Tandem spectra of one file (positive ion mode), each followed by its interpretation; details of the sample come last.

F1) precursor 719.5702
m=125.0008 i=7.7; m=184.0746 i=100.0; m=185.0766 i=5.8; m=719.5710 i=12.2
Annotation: C39H80N2O7P+; most likely C39H79N2O7P as [M+H]+. No structure assigned. RT 12.6 min.
Peaks:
- 719.5710 = C39H80N2O7P+ precursor
- 184.0746 = C5H15NO4P+
- 125.0008 = C2H6O4P+

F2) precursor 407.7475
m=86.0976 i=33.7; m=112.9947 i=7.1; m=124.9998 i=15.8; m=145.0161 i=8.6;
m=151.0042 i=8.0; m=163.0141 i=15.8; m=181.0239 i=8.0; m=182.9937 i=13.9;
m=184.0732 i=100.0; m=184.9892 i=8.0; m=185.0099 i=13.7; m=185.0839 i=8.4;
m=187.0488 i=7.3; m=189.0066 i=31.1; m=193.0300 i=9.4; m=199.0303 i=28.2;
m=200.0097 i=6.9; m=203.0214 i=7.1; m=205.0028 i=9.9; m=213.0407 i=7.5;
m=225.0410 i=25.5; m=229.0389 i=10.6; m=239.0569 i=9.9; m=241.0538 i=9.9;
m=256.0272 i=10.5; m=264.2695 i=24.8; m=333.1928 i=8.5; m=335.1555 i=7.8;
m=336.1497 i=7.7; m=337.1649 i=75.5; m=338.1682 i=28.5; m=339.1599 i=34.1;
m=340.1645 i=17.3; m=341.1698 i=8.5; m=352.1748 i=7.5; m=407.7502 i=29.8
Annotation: No annotation. RT 12.4 min.

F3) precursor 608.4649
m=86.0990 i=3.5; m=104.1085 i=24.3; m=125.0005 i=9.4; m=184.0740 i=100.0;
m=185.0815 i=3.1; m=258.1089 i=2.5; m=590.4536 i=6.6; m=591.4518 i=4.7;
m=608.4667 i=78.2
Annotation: Fragments are those of a lysophosphatidylcholine. Mass fits LPC 24:0, C32H66NO7P, as [M+H]+. Branching and the place of the chain on the backbone are not determined. RT 11.9 min.
Peaks:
- 608.4667 = C32H67NO7P+ precursor
- 184.0740 = C5H15NO4P+
- 125.0005 = C2H6O4P+
- 104.1085 = C5H14NO+

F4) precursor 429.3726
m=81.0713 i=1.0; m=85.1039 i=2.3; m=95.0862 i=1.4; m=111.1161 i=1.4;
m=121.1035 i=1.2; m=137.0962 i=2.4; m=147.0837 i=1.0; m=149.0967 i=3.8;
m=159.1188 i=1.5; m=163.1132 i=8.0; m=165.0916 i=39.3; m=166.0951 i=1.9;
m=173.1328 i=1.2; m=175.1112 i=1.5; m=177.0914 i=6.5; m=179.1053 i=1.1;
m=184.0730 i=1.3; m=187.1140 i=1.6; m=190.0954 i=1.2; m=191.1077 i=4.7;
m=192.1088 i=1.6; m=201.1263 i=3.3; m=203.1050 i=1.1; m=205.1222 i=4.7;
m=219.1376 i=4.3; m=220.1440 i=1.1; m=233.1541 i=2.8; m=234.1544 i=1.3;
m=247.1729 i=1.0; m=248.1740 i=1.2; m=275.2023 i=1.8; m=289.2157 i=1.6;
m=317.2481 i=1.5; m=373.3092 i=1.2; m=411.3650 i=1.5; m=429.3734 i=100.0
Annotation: Ion formula C29H49O2+; adduct and structure open. Class: Prenol lipids. RT 12.9 min.
Peaks:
- 429.3734 = C29H49O2+ precursor
- 275.2023 = C18H27O2+
- 233.1541 = C15H21O2+
- 191.1077 = C12H15O2+
- 177.0914 = C11H13O2+
- 165.0916 = C10H13O2+
- 163.1132 = C11H15O+
- 149.0967 = C10H13O+
- 137.0962 = C9H13O+

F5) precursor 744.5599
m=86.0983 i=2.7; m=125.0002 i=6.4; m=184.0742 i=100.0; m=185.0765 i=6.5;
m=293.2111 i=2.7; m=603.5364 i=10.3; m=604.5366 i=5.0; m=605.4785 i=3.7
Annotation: Ion formula C41H79NO8P+; adduct and structure open. RT 11.2 min.
Peaks:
- 603.5364 = C39H71O4+
- 184.0742 = C5H15NO4P+
- 125.0002 = C2H6O4P+

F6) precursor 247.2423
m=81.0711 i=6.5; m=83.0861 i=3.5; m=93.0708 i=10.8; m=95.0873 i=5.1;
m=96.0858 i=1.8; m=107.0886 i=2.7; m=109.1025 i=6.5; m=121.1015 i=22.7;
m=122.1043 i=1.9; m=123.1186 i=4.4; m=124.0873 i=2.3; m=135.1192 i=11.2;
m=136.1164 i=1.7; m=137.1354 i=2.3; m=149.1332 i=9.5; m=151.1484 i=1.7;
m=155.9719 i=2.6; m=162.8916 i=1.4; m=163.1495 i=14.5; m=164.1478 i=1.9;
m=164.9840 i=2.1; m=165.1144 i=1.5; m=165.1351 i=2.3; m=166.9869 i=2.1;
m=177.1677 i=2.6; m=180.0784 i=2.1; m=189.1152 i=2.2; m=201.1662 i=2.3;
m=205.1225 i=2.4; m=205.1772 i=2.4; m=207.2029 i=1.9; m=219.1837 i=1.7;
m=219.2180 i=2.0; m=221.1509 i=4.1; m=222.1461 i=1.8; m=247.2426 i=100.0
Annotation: Ion formula C18H31+; adduct and structure open. RT 10.3 min.
Peaks:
- 247.2426 = C18H31+ precursor
- 163.1495 = C12H19+ (C6H12 lost)
- 151.1484 = C11H19+ (C7H12 lost)
- 149.1332 = C11H17+ (C7H14 lost)
- 121.1015 = C9H13+
- 109.1025 = C8H13+
- 93.0708 = C7H9+
- 83.0861 = C6H11+
- 81.0711 = C6H9+

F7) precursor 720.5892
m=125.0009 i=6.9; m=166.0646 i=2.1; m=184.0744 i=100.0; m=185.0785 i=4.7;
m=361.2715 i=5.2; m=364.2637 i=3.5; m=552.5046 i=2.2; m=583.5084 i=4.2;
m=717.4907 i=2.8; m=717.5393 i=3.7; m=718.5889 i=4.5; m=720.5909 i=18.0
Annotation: [M+H]+ of PC O-32:0, C40H82NO7P (rule-based lipid annotation). RT 11.7 min.
Peaks:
- 184.0744 = C5H15NO4P+
- 125.0009 = C2H6O4P+

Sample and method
Organism: Mus musculus
MS platform: maXis 4G
Preparation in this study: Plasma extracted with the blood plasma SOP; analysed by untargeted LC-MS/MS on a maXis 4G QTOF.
Group: germ-free mouse
Study: Nobel twin study blood plasma
Tags: blood, serum, twins, NAFLD, Cirrhosis
Repository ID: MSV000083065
